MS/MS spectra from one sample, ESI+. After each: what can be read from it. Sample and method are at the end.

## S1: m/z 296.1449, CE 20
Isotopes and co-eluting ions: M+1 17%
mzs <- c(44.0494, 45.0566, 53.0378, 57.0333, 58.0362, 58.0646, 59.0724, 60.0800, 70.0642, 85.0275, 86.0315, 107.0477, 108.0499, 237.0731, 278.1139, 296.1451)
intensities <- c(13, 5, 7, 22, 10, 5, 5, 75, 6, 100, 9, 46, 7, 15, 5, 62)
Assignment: The ion is C15H22NO5+. Likely class: Fatty Acyls. Confidence 1.00. It comes off at 5.7 min.
Fragment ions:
296.1451 = C15H22NO5+ precursor
237.0731 = C12H13O5+ loss of C3H9N
107.0477 = C7H7O+
85.0275 = C4H5O2+
70.0642 = C4H8N+
60.0800 = C3H10N+
58.0646 = C3H8N+
57.0333 = C3H5O+
53.0378 = C4H5+
44.0494 = C2H6N+
Ranked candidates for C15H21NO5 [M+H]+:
4-hydroxyphenylacetoylcarnitine, C[N+](C)(C)CC(CC(=O)[O-])OC(=O)Cc1ccc(O)cc1 (0.27)
C[N+](C)(C)CC(CC(=O)[O-])OC(=O)Cc1cccc(O)c1 (in silico) (0.03)
not listed (0.70)

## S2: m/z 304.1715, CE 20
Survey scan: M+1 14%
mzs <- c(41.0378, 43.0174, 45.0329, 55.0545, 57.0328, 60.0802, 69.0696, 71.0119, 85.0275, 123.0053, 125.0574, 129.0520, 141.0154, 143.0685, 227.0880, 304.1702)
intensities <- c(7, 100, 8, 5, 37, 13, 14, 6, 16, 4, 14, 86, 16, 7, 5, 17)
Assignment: The ion is C14H26NO6+. Likely class: Fatty Acyls. Confidence 0.99. It comes off at 5.7 min.
Fragment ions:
227.0880 = C11H15O5+ loss of C3H11NO
143.0685 = C7H11O3+
125.0574 = C7H9O2+
85.0275 = C4H5O2+
71.0119 = C3H3O2+
69.0696 = C5H9+
60.0802 = C3H10N+
57.0328 = C3H5O+
55.0545 = C4H7+
45.0329 = C2H5O+
43.0174 = C2H3O+
41.0378 = C3H5+

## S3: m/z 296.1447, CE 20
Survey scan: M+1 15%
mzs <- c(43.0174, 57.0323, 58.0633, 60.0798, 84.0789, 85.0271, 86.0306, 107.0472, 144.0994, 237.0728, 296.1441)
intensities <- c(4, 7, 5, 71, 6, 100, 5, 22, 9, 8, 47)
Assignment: The ion is C15H22NO5+. Likely class: Fatty Acyls. Confidence 1.00. It comes off at 5.7 min.
Fragment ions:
237.0728 = C12H13O5+ loss of C3H9N
144.0994 = C7H14NO2+
107.0472 = C7H7O+
85.0271 = C4H5O2+
84.0789 = C5H10N+
60.0798 = C3H10N+
58.0633 = C3H8N+
57.0323 = C3H5O+
43.0174 = C2H3O+
Ranked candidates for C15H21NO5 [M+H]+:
4-hydroxyphenylacetoylcarnitine, C[N+](C)(C)CC(CC(=O)[O-])OC(=O)Cc1ccc(O)cc1 (0.28)
C[N+](C)(C)CC(CC(=O)[O-])OC(=O)Cc1cccc(O)c1 (in silico) (0.03)
not listed (0.69)

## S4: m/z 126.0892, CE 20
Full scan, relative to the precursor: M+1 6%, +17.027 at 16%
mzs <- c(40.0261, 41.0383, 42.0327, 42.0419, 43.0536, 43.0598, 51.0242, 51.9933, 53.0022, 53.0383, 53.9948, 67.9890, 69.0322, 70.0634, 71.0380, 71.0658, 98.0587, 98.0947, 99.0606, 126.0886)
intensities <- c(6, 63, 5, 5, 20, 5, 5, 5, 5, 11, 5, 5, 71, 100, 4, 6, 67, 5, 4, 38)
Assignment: The ion is C7H12NO+. May be an in-source fragment. Confidence 0.97. It comes off at 5.7 min.
Fragment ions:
98.0947 = C6H12N+ loss of CO
98.0587 = C5H8NO+ loss of C2H4
70.0634 = C4H8N+ loss of C3H4O
69.0322 = C4H5O+ loss of C3H7N
53.0383 = C4H5+ loss of C3H7NO
53.0022 = C3HO+ loss of C4H11N
51.0242 = C4H3+ loss of C3H9NO
43.0536 = C3H7+ loss of C4H5NO
42.0327 = C2H4N+ loss of C5H8O
41.0383 = C3H5+ loss of C4H7NO

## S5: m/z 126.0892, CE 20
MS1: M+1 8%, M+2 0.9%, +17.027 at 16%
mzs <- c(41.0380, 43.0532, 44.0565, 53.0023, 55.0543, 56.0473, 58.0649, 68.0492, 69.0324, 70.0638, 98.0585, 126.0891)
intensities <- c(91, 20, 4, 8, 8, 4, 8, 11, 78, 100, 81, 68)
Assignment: The ion is C7H12NO+. May be an in-source fragment. Confidence 0.97. It comes off at 5.7 min.
Fragment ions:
126.0891 = C7H12NO+ precursor
98.0585 = C5H8NO+ loss of C2H4
70.0638 = C4H8N+ loss of C3H4O
69.0324 = C4H5O+ loss of C3H7N
68.0492 = C4H6N+ loss of C3H6O
58.0649 = C3H8N+ loss of C4H4O
56.0473 = C3H6N+ loss of C4H6O
55.0543 = C4H7+ loss of C3H5NO
53.0023 = C3HO+ loss of C4H11N
43.0532 = C3H7+ loss of C4H5NO
41.0380 = C3H5+ loss of C4H7NO

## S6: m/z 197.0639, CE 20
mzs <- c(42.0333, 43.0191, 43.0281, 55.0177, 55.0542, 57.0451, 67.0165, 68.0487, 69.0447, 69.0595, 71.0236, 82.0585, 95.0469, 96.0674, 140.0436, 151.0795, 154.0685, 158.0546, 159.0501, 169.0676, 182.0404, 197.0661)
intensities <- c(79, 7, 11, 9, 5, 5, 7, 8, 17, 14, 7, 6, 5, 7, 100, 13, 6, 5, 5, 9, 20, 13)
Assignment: C7H9N4O3+; most likely C7H8N4O3 as [M+H]+. No structure assigned. Likely class: Imidazopyrimidines. Confidence 0.95. It comes off at 5.7 min.
Fragment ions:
197.0661 = C7H9N4O3+ precursor
159.0501 = C4H7N4O3+ loss of C3H2
158.0546 = C5H8N3O3+ loss of C2HN
140.0436 = C5H6N3O2+ loss of C2H3NO
71.0236 = C2H3N2O+
69.0447 = C3H5N2+
68.0487 = C4H6N+
67.0165 = C4H3O+
57.0451 = C2H5N2+
55.0542 = C4H7+
55.0177 = C3H3O+
43.0191 = C2H3O+
42.0333 = C2H4N+
Ranked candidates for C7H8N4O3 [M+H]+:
1,7-dimethyluric acid, Cn1c(=O)[nH]c2[nH]c(=O)n(C)c2c1=O (0.48)
1,9-dimethyluric acid, Cn1c(=O)[nH]c2c([nH]c(=O)n2C)c1=O (0.05)
not listed (0.47)

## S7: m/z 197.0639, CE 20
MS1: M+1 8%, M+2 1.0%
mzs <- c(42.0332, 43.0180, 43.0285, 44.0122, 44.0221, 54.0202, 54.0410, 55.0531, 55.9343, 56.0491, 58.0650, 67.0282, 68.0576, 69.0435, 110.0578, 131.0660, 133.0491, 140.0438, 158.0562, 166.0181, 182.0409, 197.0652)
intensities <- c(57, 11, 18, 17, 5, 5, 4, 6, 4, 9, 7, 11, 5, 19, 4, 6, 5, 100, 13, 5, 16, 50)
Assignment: C7H9N4O3+; most likely C7H8N4O3 as [M+H]+. No structure assigned. Likely class: Imidazopyrimidines. Confidence 0.95. It comes off at 5.7 min.
Fragment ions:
197.0652 = C7H9N4O3+ precursor
158.0562 = C5H8N3O3+ loss of C2HN
140.0438 = C5H6N3O2+ loss of C2H3NO
133.0491 = C6H5N4+ loss of CH2O2 + H2O
69.0435 = C3H5N2+
67.0282 = C3H3N2+
56.0491 = C3H6N+
55.0531 = C4H7+
44.0122 = CH2NO+
43.0180 = C2H3O+
42.0332 = C2H4N+
Ranked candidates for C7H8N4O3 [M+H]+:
1,7-dimethyluric acid, Cn1c(=O)[nH]c2[nH]c(=O)n(C)c2c1=O (0.48)
1,9-dimethyluric acid, Cn1c(=O)[nH]c2c([nH]c(=O)n2C)c1=O (0.05)
not listed (0.47)

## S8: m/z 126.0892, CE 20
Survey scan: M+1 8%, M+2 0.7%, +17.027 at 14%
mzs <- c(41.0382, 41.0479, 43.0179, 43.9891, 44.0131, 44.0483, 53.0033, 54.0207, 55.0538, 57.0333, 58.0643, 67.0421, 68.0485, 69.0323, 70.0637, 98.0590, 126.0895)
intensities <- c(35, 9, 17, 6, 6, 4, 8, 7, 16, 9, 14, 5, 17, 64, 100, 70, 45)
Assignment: The ion is C7H12NO+. May be an in-source fragment. Confidence 1.00. It comes off at 5.7 min.
Fragment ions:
126.0895 = C7H12NO+ precursor
98.0590 = C5H8NO+ loss of C2H4
70.0637 = C4H8N+ loss of C3H4O
69.0323 = C4H5O+ loss of C3H7N
68.0485 = C4H6N+ loss of C3H6O
58.0643 = C3H8N+ loss of C4H4O
57.0333 = C3H5O+ loss of C4H7N
55.0538 = C4H7+ loss of C3H5NO
53.0033 = C3HO+ loss of C4H11N
44.0483 = C2H6N+ loss of C5H6O
44.0131 = CH2NO+ loss of C6H10
43.0179 = C2H3O+ loss of C5H9N
41.0382 = C3H5+ loss of C4H7NO

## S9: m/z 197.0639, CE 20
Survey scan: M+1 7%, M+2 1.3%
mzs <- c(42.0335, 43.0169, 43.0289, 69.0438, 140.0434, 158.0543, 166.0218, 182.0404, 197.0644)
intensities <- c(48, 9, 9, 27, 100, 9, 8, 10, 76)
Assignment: C7H9N4O3+; most likely C7H8N4O3 as [M+H]+. No structure assigned. Likely class: Imidazopyrimidines. Confidence 0.95. It comes off at 5.8 min.
Fragment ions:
197.0644 = C7H9N4O3+ precursor
158.0543 = C5H8N3O3+ loss of C2HN
140.0434 = C5H6N3O2+ loss of C2H3NO
69.0438 = C3H5N2+
43.0169 = C2H3O+
42.0335 = C2H4N+
Ranked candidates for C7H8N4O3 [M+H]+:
1,7-dimethyluric acid, Cn1c(=O)[nH]c2[nH]c(=O)n(C)c2c1=O (0.12)
not listed (0.88)

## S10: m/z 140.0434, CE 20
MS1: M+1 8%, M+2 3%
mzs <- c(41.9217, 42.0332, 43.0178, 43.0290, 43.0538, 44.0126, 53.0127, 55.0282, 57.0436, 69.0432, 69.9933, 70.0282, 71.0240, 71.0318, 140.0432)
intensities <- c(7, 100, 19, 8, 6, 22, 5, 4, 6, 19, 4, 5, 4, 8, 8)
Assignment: The ion is C5H6N3O2+. May be an in-source fragment. Confidence 1.00. It comes off at 5.8 min.
Fragment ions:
140.0432 = C5H6N3O2+ precursor
71.0240 = C2H3N2O+ loss of C3H3NO
70.0282 = C3H4NO+ loss of C2H2N2O
69.9933 = C2NO2+ loss of C3H6N2
69.0432 = C3H5N2+ loss of C2HNO2
57.0436 = C2H5N2+ loss of C3HNO2
55.0282 = C2H3N2+ loss of C3H3NO2
53.0127 = C2HN2+ loss of C3H5NO2
44.0126 = CH2NO+ loss of C4H4N2O
43.0178 = C2H3O+ loss of C3H3N3O
42.0332 = C2H4N+ loss of C3H2N2O2

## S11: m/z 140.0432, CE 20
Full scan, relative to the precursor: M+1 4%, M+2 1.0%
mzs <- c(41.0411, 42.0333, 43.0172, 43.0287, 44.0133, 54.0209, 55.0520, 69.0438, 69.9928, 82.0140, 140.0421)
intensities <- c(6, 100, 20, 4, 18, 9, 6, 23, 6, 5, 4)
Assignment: The ion is C5H6N3O2+. May be an in-source fragment. Confidence 1.00. It comes off at 5.8 min.
Fragment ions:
69.9928 = C2NO2+ loss of C3H6N2
69.0438 = C3H5N2+ loss of C2HNO2
44.0133 = CH2NO+ loss of C4H4N2O
43.0172 = C2H3O+ loss of C3H3N3O
42.0333 = C2H4N+ loss of C3H2N2O2

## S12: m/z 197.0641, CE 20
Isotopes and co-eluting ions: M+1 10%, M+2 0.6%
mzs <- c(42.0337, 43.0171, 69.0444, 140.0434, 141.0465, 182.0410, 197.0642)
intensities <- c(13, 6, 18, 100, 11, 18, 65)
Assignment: C7H9N4O3+; most likely C7H8N4O3 as [M+H]+. No structure assigned. Confidence 0.97. It comes off at 5.8 min.
Fragment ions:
197.0642 = C7H9N4O3+ precursor
140.0434 = C5H6N3O2+ loss of C2H3NO
69.0444 = C3H5N2+
43.0171 = C2H3O+
42.0337 = C2H4N+
Ranked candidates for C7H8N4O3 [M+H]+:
1,7-dimethyluric acid, Cn1c(=O)[nH]c2[nH]c(=O)n(C)c2c1=O (0.12)
not listed (0.88)

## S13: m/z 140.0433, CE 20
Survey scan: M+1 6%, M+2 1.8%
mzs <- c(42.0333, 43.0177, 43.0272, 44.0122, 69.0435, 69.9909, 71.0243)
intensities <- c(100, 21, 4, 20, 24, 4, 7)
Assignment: The ion is C5H6N3O2+. May be an in-source fragment. Confidence 1.00. It comes off at 5.8 min.
Fragment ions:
71.0243 = C2H3N2O+ loss of C3H3NO
69.9909 = C2NO2+ loss of C3H6N2
69.0435 = C3H5N2+ loss of C2HNO2
44.0122 = CH2NO+ loss of C4H4N2O
43.0177 = C2H3O+ loss of C3H3N3O
42.0333 = C2H4N+ loss of C3H2N2O2

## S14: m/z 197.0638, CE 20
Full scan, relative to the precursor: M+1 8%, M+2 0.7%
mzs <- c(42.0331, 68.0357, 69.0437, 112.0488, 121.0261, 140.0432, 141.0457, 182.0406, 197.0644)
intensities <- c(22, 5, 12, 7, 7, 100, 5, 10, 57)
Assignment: C7H9N4O3+; most likely C7H8N4O3 as [M+H]+. No structure assigned. Confidence 0.98. It comes off at 5.8 min.
Fragment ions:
197.0644 = C7H9N4O3+ precursor
140.0432 = C5H6N3O2+ loss of C2H3NO
112.0488 = C4H6N3O+ loss of C3H3NO2
69.0437 = C3H5N2+
42.0331 = C2H4N+
Ranked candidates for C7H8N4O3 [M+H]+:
1,7-dimethyluric acid, Cn1c(=O)[nH]c2[nH]c(=O)n(C)c2c1=O (0.12)
not listed (0.88)

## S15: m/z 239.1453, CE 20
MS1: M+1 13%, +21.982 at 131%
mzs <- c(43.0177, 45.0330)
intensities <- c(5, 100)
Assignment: C10H23O6+; most likely C10H22O6 as [M+H]+. No structure assigned. Confidence 0.95. It comes off at 5.8 min.
Fragment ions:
45.0330 = C2H5O+
43.0177 = C2H3O+
Ranked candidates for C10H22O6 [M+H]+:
pentaethylene glycol, OCCOCCOCCOCCOCCO (0.25)
not listed (0.75)

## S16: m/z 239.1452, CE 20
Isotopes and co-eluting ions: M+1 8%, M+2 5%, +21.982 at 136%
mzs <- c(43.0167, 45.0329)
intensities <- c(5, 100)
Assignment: C10H23O6+; most likely C10H22O6 as [M+H]+. No structure assigned. Confidence 0.93. It comes off at 5.8 min.
Fragment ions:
45.0329 = C2H5O+
43.0167 = C2H3O+
Ranked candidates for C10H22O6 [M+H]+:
pentaethylene glycol, OCCOCCOCCOCCOCCO (0.24)
not listed (0.76)

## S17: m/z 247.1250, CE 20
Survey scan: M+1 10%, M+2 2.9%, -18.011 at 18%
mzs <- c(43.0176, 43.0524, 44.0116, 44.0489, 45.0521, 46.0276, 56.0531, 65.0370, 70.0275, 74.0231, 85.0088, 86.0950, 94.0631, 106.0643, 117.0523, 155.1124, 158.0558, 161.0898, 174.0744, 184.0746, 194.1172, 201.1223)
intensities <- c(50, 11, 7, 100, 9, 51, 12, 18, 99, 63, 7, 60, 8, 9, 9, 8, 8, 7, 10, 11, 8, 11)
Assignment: C10H19N2O5+; most likely C10H18N2O5 as [M+H]+. No structure assigned. Confidence 0.95. It comes off at 5.8 min.
Fragment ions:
201.1223 = C9H17N2O3+ loss of CH2O2
174.0744 = C7H12NO4+ loss of C3H7NO
161.0898 = C6H13N2O3+ loss of C4H6O2
117.0523 = C5H9O3+
106.0643 = C7H8N+
94.0631 = C6H8N+
86.0950 = C5H12N+
74.0231 = C2H4NO2+
70.0275 = C3H4NO+
65.0370 = C5H5+
46.0276 = CH4NO+
44.0489 = C2H6N+
44.0116 = CH2NO+
43.0524 = C3H7+
43.0176 = C2H3O+
Ranked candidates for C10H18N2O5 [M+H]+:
beta-Aspartylleucine, CC(C)CC(NC(=O)CC(N)C(=O)O)C(=O)O (0.35)
not listed (0.65)

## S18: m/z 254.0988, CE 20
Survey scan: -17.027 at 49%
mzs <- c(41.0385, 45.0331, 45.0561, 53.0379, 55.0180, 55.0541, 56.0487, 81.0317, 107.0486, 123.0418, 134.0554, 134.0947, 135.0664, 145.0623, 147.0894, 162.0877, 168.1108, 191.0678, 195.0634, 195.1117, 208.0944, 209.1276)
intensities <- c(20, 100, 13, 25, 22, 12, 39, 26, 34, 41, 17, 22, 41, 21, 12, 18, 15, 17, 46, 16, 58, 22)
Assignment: C12H16NO5+; most likely C12H15NO5 as [M+H]+. No structure assigned. Likely class: Carboxylic acids and derivatives. Confidence 0.93. It comes off at 5.8 min.
Fragment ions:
208.0944 = C11H14NO3+ loss of CH2O2
195.0634 = C10H11O4+ loss of C2H5NO
191.0678 = C11H11O3+ loss of CH5NO2
145.0623 = C10H9O+
134.0947 = C9H12N+
123.0418 = C7H7O2+
107.0486 = C7H7O+
81.0317 = C5H5O+
56.0487 = C3H6N+
55.0541 = C4H7+
55.0180 = C3H3O+
53.0379 = C4H5+
45.0331 = C2H5O+
41.0385 = C3H5+

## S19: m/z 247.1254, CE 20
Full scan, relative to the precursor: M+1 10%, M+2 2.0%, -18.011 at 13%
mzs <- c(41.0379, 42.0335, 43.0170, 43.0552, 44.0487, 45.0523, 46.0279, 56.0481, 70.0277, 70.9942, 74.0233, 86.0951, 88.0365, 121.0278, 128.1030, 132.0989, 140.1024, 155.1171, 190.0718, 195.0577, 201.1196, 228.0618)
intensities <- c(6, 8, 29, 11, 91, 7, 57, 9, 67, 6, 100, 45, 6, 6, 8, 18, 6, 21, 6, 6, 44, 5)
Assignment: C10H19N2O5+; most likely C10H18N2O5 as [M+H]+. No structure assigned. Confidence 0.97. It comes off at 5.8 min.
Fragment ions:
190.0718 = C7H12NO5+ loss of C3H7N
155.1171 = C8H15N2O+ loss of C2H4O4
121.0278 = C7H5O2+
86.0951 = C5H12N+
74.0233 = C2H4NO2+
70.0277 = C3H4NO+
56.0481 = C3H6N+
46.0279 = CH4NO+
44.0487 = C2H6N+
43.0552 = C3H7+
43.0170 = C2H3O+
42.0335 = C2H4N+
41.0379 = C3H5+
Ranked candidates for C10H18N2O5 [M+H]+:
beta-Aspartylleucine, CC(C)CC(NC(=O)CC(N)C(=O)O)C(=O)O (0.35)
not listed (0.65)

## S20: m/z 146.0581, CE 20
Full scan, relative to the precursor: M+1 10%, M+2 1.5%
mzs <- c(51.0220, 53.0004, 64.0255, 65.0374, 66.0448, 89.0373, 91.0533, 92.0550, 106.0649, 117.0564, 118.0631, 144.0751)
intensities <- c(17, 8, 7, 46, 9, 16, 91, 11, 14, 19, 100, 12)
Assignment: The ion is C9H8NO+. May be an in-source fragment. Confidence 1.00. It comes off at 5.9 min.
Fragment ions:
118.0631 = C8H8N+ loss of CO
91.0533 = C7H7+ loss of C2HNO
89.0373 = C7H5+ loss of C2H3NO
65.0374 = C5H5+ loss of C4H3NO
53.0004 = C3HO+ loss of C6H7N
51.0220 = C4H3+ loss of C5H5NO

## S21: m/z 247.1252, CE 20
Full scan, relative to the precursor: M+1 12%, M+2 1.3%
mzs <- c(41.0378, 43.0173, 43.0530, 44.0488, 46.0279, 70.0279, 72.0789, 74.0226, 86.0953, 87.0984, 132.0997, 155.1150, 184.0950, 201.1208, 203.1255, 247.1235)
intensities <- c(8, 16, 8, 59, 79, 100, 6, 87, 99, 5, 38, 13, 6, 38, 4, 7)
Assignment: C10H19N2O5+; most likely C10H18N2O5 as [M+H]+. No structure assigned. Confidence 0.99. It comes off at 5.9 min.
Fragment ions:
201.1208 = C9H17N2O3+ loss of CH2O2
184.0950 = C9H14NO3+ loss of CH5NO2
132.0997 = C6H14NO2+
86.0953 = C5H12N+
74.0226 = C2H4NO2+
72.0789 = C4H10N+
70.0279 = C3H4NO+
46.0279 = CH4NO+
44.0488 = C2H6N+
43.0530 = C3H7+
43.0173 = C2H3O+
41.0378 = C3H5+
Ranked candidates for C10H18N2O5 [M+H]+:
beta-Aspartylleucine, CC(C)CC(NC(=O)CC(N)C(=O)O)C(=O)O (0.35)
not listed (0.65)

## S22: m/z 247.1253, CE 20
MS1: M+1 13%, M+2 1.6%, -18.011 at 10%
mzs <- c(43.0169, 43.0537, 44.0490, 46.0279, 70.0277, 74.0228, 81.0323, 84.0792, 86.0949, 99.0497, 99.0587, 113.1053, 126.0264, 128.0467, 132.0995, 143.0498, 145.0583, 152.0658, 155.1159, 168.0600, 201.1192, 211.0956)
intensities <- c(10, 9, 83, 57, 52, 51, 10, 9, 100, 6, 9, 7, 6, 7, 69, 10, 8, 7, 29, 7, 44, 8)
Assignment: C10H19N2O5+; most likely C10H18N2O5 as [M+H]+. No structure assigned. Confidence 0.96. It comes off at 5.9 min.
Fragment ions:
155.1159 = C8H15N2O+ loss of C2H4O4
145.0583 = C5H9N2O3+
132.0995 = C6H14NO2+
113.1053 = C6H13N2+
86.0949 = C5H12N+
84.0792 = C5H10N+
81.0323 = C5H5O+
74.0228 = C2H4NO2+
70.0277 = C3H4NO+
46.0279 = CH4NO+
44.0490 = C2H6N+
43.0537 = C3H7+
43.0169 = C2H3O+
Ranked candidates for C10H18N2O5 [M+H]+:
beta-Aspartylleucine, CC(C)CC(NC(=O)CC(N)C(=O)O)C(=O)O (0.35)
not listed (0.65)

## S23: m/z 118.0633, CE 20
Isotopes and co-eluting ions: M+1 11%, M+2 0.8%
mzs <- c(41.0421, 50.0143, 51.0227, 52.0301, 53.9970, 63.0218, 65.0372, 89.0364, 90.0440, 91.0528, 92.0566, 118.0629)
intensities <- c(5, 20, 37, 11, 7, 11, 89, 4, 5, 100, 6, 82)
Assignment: Formula C8H7N, ion [M+H]+. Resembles INDOLE (c1ccc2[nH]ccc2c1) but not peak for peak; possibly an isomer. Class: Organoheterocyclic compounds > Indoles and derivatives. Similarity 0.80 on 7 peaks. Possibly an in-source product of S20. It comes off at 5.9 min.
Fragment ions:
118.0629 = C8H8N+ precursor
91.0528 = C7H7+ loss of HCN
89.0364 = C7H5+ loss of CH3N
65.0372 = C5H5+ loss of C3H3N
63.0218 = C5H3+ loss of C3H5N
51.0227 = C4H3+ loss of C4H5N

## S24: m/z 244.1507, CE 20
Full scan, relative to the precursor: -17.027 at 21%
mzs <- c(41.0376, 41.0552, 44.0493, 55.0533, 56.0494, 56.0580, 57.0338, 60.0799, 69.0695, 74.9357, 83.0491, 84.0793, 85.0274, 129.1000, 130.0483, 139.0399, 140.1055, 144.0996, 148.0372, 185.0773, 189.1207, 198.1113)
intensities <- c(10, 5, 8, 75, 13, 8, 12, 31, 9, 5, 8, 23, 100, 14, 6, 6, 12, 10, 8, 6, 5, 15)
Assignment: The ion is C12H22NO4+. Likely class: Fatty Acyls. Confidence 1.00. It comes off at 5.9 min.
Fragment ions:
198.1113 = C10H16NO3+ loss of C2H6O
144.0996 = C7H14NO2+
140.1055 = C8H14NO+
130.0483 = C5H8NO3+
85.0274 = C4H5O2+
84.0793 = C5H10N+
83.0491 = C5H7O+
69.0695 = C5H9+
60.0799 = C3H10N+
57.0338 = C3H5O+
56.0494 = C3H6N+
55.0533 = C4H7+
44.0493 = C2H6N+
41.0376 = C3H5+

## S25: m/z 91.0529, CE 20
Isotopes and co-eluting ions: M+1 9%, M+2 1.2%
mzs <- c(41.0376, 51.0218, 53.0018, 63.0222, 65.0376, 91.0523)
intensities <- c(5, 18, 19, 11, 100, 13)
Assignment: The ion is C7H7+. May be an in-source fragment. Confidence 0.98. It comes off at 5.9 min.
Fragment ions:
91.0523 = C7H7+ precursor
65.0376 = C5H5+ loss of C2H2
63.0222 = C5H3+ loss of C2H4
51.0218 = C4H3+ loss of C3H4
41.0376 = C3H5+ loss of C4H2

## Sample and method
Source: Homo sapiens
Acquired on: Bruker TIMS tof MS
Material: urine
Extract: FASP filtrate
Run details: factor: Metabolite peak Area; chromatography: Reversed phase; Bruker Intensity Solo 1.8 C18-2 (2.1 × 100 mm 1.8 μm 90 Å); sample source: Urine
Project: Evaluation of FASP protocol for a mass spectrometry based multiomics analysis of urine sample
